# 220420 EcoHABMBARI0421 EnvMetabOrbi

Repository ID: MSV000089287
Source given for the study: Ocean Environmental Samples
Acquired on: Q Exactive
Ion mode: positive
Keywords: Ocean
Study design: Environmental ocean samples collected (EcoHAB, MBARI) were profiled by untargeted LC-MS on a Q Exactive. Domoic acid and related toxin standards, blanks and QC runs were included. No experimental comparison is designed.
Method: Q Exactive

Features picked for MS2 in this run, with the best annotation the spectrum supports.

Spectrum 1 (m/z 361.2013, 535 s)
S, over 40%: 361.201 [C21H29O5+ precursor] / 127.039 [C6H7O3+]
M, 10 to 40%: 329.174 [C20H25O4+] / 269.155 [C18H21O2+] / 93.070 [C7H9+]
W, up to 10%: 107.086 [C8H11+] / 159.117 [C12H15+] / 343.191 [C21H27O4+] / 273.112 [C16H17O4+] / 121.065 [C8H9O+] / 99.044 [C5H7O2+] / 149.060 [C9H9O2+] / 131.086 [C10H11+] / 161.096 [C11H13O+] / 283.169 [C19H23O2+] / 105.070 [C8H9+] / 81.070 [C6H9+] / 255.102 / 119.086 [C9H11+] / 143.085 [C11H11+] / 145.101 [C11H13+] / 91.054 [C7H7+] / 157.101 [C12H13+] / 311.164 [C20H23O3+] / 171.117 [C13H15+] / 95.049 [C6H7O+] / 97.065 [C6H9O+] / 121.101 [C9H13+]
Composition C21H29O5+; not identified further. (p = 1.00)

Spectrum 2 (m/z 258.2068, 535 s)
S, over 40%: 226.180 [C13H24NO2+]
M, 10 to 40%: 180.175 [C12H22N+] / 163.148 [C12H19+] / 208.170 [C13H22NO+] / 181.159 [C12H21O+] / 81.070 [C6H9+] / 95.086 [C7H11+] / 107.086 [C8H11+] / 173.133 [C13H17+]
W, up to 10%: 83.086 [C6H11+] / 121.101 [C9H13+] / 97.101 [C7H13+] / 93.070 [C7H9+] / 198.185 [C12H24NO+]
Composition C14H28NO3+; not identified further. Class: Fatty Acyls. (p = 1.00)

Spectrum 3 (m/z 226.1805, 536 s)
S, over 40%: 226.180 [C13H24NO2+ precursor] / 180.175 [C12H22N+]
M, 10 to 40%: 163.148 [C12H19+] / 81.070 [C6H9+] / 95.086 [C7H11+] / 83.086 [C6H11+] / 208.170 [C13H22NO+] / 107.086 [C8H11+] / 121.101 [C9H13+] / 97.101 [C7H13+] / 181.159 [C12H21O+] / 93.070 [C7H9+] / 198.185
W, up to 10%: 173.133 [C13H17+] / 124.112 [C8H14N+] / 111.081 [C7H11O+] / 91.054 [C7H7+] / 97.065 [C6H9O+] / 100.076 [C5H10NO+] / 138.128 [C9H16N+] / 79.055 [C6H7+] / 135.117 [C10H15+] / 114.091 [C6H12NO+] / 109.101 [C8H13+] / 131.086 [C10H11+] / 110.097 [C7H12N+] / 190.159 [C13H20N+] / 125.096 [C8H13O+]
Level 3: related to the [M+H-H2O]+ ion of Brassylic acid, O=C(O)CCCCCCCCCCCC(=O)O, with +HN -O (-0.9840 Da). That gives C13H24NO2+. Probably O replaced by NH (such as acid to amide); the site is not known. Treat the relationship as a lead only. Possibly an in-source product of 2.

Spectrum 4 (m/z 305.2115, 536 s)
S, over 40%: 91.054 [C7H7+] / 79.055 [C6H7+] / 105.070 [C8H9+] / 93.070 [C7H9+] / 305.212 [C19H29O3+ precursor] / 81.070 [C6H9+]
M, 10 to 40%: 133.101 [C10H13+] / 107.086 [C8H11+] / 95.086 [C7H11+] / 121.101 [C9H13+] / 131.086 [C10H11+] / 119.086 [C9H11+] / 228.187 [C17H24+•] / 145.101 [C11H13+] / 147.117 [C11H15+] / 171.117 [C13H15+] / 213.164 [C16H21+] / 95.049 [C6H7O+] / 135.117 [C10H15+] / 117.070 [C9H9+] / 109.101 [C8H13+]
W, up to 10%: 83.086 [C6H11+] / 157.101 [C12H13+] / 129.070 [C10H9+] / 143.086 [C11H11+] / 109.065 [C7H9O+] / 227.184 / 159.117 [C12H15+]
Composition C19H29O3+; not identified further. (p = 0.99)

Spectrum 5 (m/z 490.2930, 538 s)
S, over 40%: 184.073 [C5H15NO4P+] / 104.107 [C5H14NO+]
M, 10 to 40%: 86.097 [C5H12N+] / 490.293 [C24H45NO7P+ precursor]
W, up to 10%: 125.000 [C2H6O4P+] / 472.283 [C24H43NO6P+]
Lipid: LPC 16:3 (C24H44NO7P, [M+H]+).

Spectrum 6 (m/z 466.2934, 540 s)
S, over 40%: 184.074 [C5H15NO4P+] / 104.107 [C5H14NO+]
M, 10 to 40%: 86.097 [C5H12N+] / 466.294 [C22H45NO7P+ precursor]
W, up to 10%: 448.282 [C22H43NO6P+] / 125.000 [C2H6O4P+]
Fragments are those of a lysophosphatidylcholine. Mass fits LPC 14:1, C22H44NO7P, as [M+H]+.

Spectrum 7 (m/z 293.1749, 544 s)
S, over 40%: 293.175 [C17H25O4+ precursor] / 229.123 [C15H17O2+] / 107.086 [C8H11+] / 153.055 [C8H9O3+] / 261.149 [C16H21O3+] / 125.096 [C8H13O+]
M, 10 to 40%: 149.097 [C10H13O+] / 231.138 [C15H19O2+] / 235.133 [C14H19O3+] / 109.065 [C7H9O+] / 275.201 / 113.024 [C5H5O3+] / 173.133 [C13H17+] / 119.086 [C9H11+] / 233.154 [C15H21O2+] / 189.092 [C12H13O2+] / 201.128 [C14H17O+] / 93.070 [C7H9+] / 105.070 [C8H9+] / 95.086 [C7H11+] / 145.101 [C11H13+] / 121.101 [C9H13+] / 151.112 [C10H15O+] / 159.117 [C12H15+] / 123.044 [C7H7O2+] / 109.102 [C8H13+] / 147.117 [C11H15+] / 183.116 [C14H15+]
Composition C17H25O4+; not identified further. (p = 1.00)

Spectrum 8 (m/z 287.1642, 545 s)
S, over 40%: 149.060 [C9H9O2+] / 287.165 [C18H23O3+ precursor] / 83.049 [C5H7O+]
M, 10 to 40%: 245.154 [C16H21O2+] / 203.107 [C13H15O2+] / 137.096 [C9H13O+] / 231.102 [C14H15O3+]
W, up to 10%: 205.123 [C13H17O2+] / 189.091 [C12H13O2+] / 163.076 [C10H11O2+] / 177.091 [C11H13O2+] / 107.049 [C7H7O+] / 269.154 [C18H21O2+] / 151.076 [C9H11O2+] / 161.096 [C11H13O+] / 203.071 [C12H11O3+] / 109.101 [C8H13+]
Composition C18H23O3+; not identified further. (p = 1.00)

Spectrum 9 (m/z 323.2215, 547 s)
S, over 40%: 133.101 [C10H13+] / 231.175 [C16H23O+] / 213.164 [C16H21+] / 147.117 [C11H15+] / 121.101 [C9H13+] / 323.222 [C19H31O4+ precursor]
M, 10 to 40%: 119.086 [C9H11+] / 91.054 [C7H7+] / 131.086 [C10H11+] / 105.070 [C8H9+] / 135.117 [C10H15+] / 171.117 [C13H15+] / 145.101 [C11H13+] / 93.070 [C7H9+] / 81.070 [C6H9+] / 203.180 [C15H23+] / 95.086 [C7H11+] / 107.086 [C8H11+] / 157.101 [C12H13+] / 79.054 [C6H7+] / 143.086 [C11H11+] / 99.081 [C6H11O+] / 189.164 [C14H21+] / 149.096 [C10H13O+]
W, up to 10%: 117.070 [C9H9+] / 185.133 / 159.117 [C12H15+] / 85.065 [C5H9O+]
Composition C19H31O4+; not identified further. (p = 1.00)

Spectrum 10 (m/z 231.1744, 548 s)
S, over 40%: 231.175 [C16H23O+ precursor] / 213.164 [C16H21+]
M, 10 to 40%: 147.117 [C11H15+] / 133.101 [C10H13+] / 81.034 [C5H5O+] / 171.117 [C13H15+] / 105.070 [C8H9+] / 131.086 [C10H11+] / 145.101 [C11H13+] / 91.054 [C7H7+] / 119.086 [C9H11+]
W, up to 10%: 121.101 [C9H13+] / 157.101 [C12H13+] / 185.133 [C14H17+] / 117.070 [C9H9+] / 81.070 [C6H9+] / 187.148 [C14H19+] / 149.096 [C10H13O+] / 93.070 [C7H9+] / 143.086 [C11H11+] / 95.086 [C7H11+] / 107.086 [C8H11+] / 129.070 [C10H9+] / 79.054 [C6H7+] / 159.117 [C12H15+] / 203.180 [C15H23+] / 135.117 [C10H15+] / 161.096 [C11H13O+]
Composition C16H23O+; not identified further. (p = 1.00) Possibly an in-source product of 9.

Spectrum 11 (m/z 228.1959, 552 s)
S, over 40%: 95.086 [C7H11+] / 175.148 [C13H19+] / 109.101 [C8H13+] / 81.070 [C6H9+]
M, 10 to 40%: 83.086 [C6H11+] / 193.159 [C13H21O+] / 97.101 [C7H13+] / 133.101 [C10H13+] / 119.086 [C9H11+] / 228.196 [C13H26NO2+ precursor] / 147.117 [C11H15+] / 93.070 [C7H9+] / 151.148 [C11H19+] / 211.170 [C13H23O2+] / 111.080 [C7H11O+]
W, up to 10%: 137.096 / 97.065 [C6H9O+] / 123.117 [C9H15+] / 107.086 [C8H11+] / 105.070 [C8H9+] / 149.133 [C11H17+] / 135.117 [C10H15+] / 121.101 [C9H13+] / 91.054 [C7H7+] / 85.065 [C5H9O+] / 79.054 [C6H7+] / 123.080 [C8H11O+] / 111.117 [C8H15+]
Composition C13H26NO2+; not identified further. Class: Fatty Acyls. (p = 1.00)

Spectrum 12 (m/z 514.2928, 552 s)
S, over 40%: 184.074 [C5H15NO4P+] / 104.107 [C5H14NO+]
M, 10 to 40%: 86.097 [C5H12N+] / 514.293 [C26H45NO7P+ precursor] / 125.000 [C2H6O4P+]
W, up to 10%: 496.283 [C26H43NO6P+]
Fragments are those of a lysophosphatidylcholine. Mass fits LPC 18:5, C26H44NO7P, as [M+H]+. The chain is known only by its carbons and double bonds.

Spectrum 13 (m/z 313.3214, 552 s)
S, over 40%: 313.322 [C19H41N2O+ precursor] / 172.170 [C10H22NO+] / 142.159 [C9H20N+]
W, up to 10%: 263.180 / 281.190 / 239.180 / 143.086 / 169.102 / 171.117 / 129.070 / 157.101 / 183.117 / 95.086 [C7H11+] / 131.086 / 197.133 / 145.102
C19H41N2O+; most likely C19H40N2O as [M+H]+. No structure assigned. Class: Carboxylic acids and derivatives. (p = 0.94)

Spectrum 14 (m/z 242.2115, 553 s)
S, over 40%: 242.212 [C14H28NO2+ precursor]
M, 10 to 40%: 210.185 [C13H24NO+] / 95.086 [C7H11+] / 81.070 [C6H9+] / 109.101 [C8H13+] / 175.148 [C13H19+]
W, up to 10%: 225.185 [C14H25O2+] / 83.086 [C6H11+] / 133.101 [C10H13+] / 93.070 [C7H9+] / 119.086 [C9H11+] / 193.159 [C13H21O+] / 147.117 [C11H15+] / 97.101 [C7H13+] / 107.086 [C8H11+] / 105.070 [C8H9+] / 91.054 [C7H7+] / 149.133 [C11H17+] / 192.175 [C13H22N+] / 111.081 [C7H11O+] / 79.055 [C6H7+] / 97.065 [C6H9O+] / 121.102 [C9H13+] / 123.117 [C9H15+] / 100.076 [C5H10NO+] / 99.081 [C6H11O+] / 125.096 [C8H13O+] / 114.091 [C6H12NO+]
Composition C14H28NO2+; not identified further. (p = 1.00)

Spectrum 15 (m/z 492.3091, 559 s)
S, over 40%: 184.074 [C5H15NO4P+] / 104.107 [C5H14NO+]
M, 10 to 40%: 86.097 [C5H12N+]
W, up to 10%: 125.000 [C2H6O4P+]
LPC 16:2, C24H46NO7P, [M+H]+; lysophosphatidylcholine by its class-specific fragments. Double-bond position and branching are not determined.

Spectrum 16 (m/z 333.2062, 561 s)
S, over 40%: 149.096 [C10H13O+]
M, 10 to 40%: 255.175 [C18H23O+] / 109.065 [C7H9O+] / 197.133 [C15H17+] / 121.101 [C9H13+] / 157.101 [C12H13+]
W, up to 10%: 189.128 [C13H17O+] / 107.086 [C8H11+] / 119.086 [C9H11+] / 105.070 [C8H9+] / 171.117 [C13H15+] / 215.144 [C15H19O+] / 211.148 [C16H19+] / 135.081 [C9H11O+] / 213.164 [C16H21+] / 125.096 [C8H13O+] / 212.156 / 133.101 [C10H13+] / 173.133 [C13H17+] / 145.101 [C11H13+] / 93.070 [C7H9+] / 199.112 [C14H15O+] / 143.086 [C11H11+]
Composition C20H29O4+; not identified further. (p = 1.00)

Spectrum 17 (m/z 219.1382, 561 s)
S, over 40%: 219.138 [C14H19O2+ precursor]
M, 10 to 40%: 159.117 [C12H15+] / 161.096 [C11H13O+]
W, up to 10%: 173.133 [C13H17+] / 133.101 [C10H13+] / 131.086 [C10H11+] / 201.128 [C14H17O+] / 177.128 [C12H17O+] / 145.101 [C11H13+] / 105.070 [C8H9+] / 163.076 [C10H11O2+] / 121.101 [C9H13+] / 119.086 [C9H11+] / 117.070 [C9H9+] / 109.065 [C7H9O+] / 85.029 [C4H5O2+] / 177.092 [C11H13O2+] / 144.094 [C11H12+•] / 189.127 [C13H17O+] / 135.117 [C10H15+] / 159.081 [C11H11O+] / 191.143 [C13H19O+] / 91.054 [C7H7+] / 187.112 [C13H15O+] / 107.086 [C8H11+] / 93.070 [C7H9+] / 135.081 [C9H11O+] / 143.086 [C11H11+]
Composition C14H19O2+; not identified further. (p = 1.00)

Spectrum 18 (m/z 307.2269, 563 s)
S, over 40%: 93.070 [C7H9+] / 81.070 [C6H9+] / 307.227 [C19H31O3+ precursor] / 79.055 [C6H7+] / 95.086 [C7H11+] / 135.117 [C10H15+] / 107.086 [C8H11+]
M, 10 to 40%: 91.054 [C7H7+] / 121.101 [C9H13+] / 109.101 [C8H13+] / 215.180 [C16H23+] / 131.086 [C10H11+] / 133.101 [C10H13+] / 105.070 [C8H9+] / 119.086 [C9H11+] / 145.101 [C11H13+] / 123.117 [C9H15+] / 173.133 [C13H17+] / 159.117 [C12H15+]
W, up to 10%: 149.133 [C11H17+] / 147.117 [C11H15+] / 95.049 [C6H7O+] / 83.086 [C6H11+] / 117.070 [C9H9+] / 111.081 [C7H11O+] / 289.179 / 109.065 [C7H9O+] / 97.065 [C6H9O+]
Composition C19H31O3+; not identified further. (p = 1.00)

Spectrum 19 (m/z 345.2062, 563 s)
S, over 40%: 137.060 [C8H9O2+] / 345.206 [C21H29O4+ precursor] / 101.060 [C5H9O2+] / 313.180 [C20H25O3+] / 105.070 [C8H9+] / 91.054 [C7H7+] / 185.133 [C14H17+] / 285.149 [C18H21O3+] / 107.049 [C7H7O+] / 109.065 [C7H9O+]
M, 10 to 40%: 147.117 [C11H15+] / 129.070 [C10H9+] / 129.055 [C6H9O3+] / 93.070 [C7H9+] / 81.070 [C6H9+] / 119.086 [C9H11+] / 79.055 [C6H7+] / 133.101 [C10H13+] / 143.086 [C11H11+] / 107.086 [C8H11+] / 121.065 [C8H9O+] / 95.086 [C7H11+] / 131.086 [C10H11+] / 145.101 [C11H13+] / 149.060 [C9H9O2+] / 201.128 [C14H17O+] / 171.118 [C13H15+] / 327.196 [C21H27O3+]
Composition C21H29O4+; not identified further. (p = 1.00)

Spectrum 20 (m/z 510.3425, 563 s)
S, over 40%: 104.107 [C5H14NO+] / 510.344 [C28H48NO7+ precursor]
M, 10 to 40%: 132.102 [C6H14NO2+]
W, up to 10%: 147.117 [C11H15+] / 240.100 / 268.131 / 95.049 [C6H7O+] / 105.070 [C8H9+] / 79.054 [C6H7+] / 91.054 [C7H7+] / 139.076 [C8H11O2+] / 119.086 [C9H11+] / 111.044 [C6H7O2+]
Composition C28H48NO7+; not identified further. (p = 0.94)
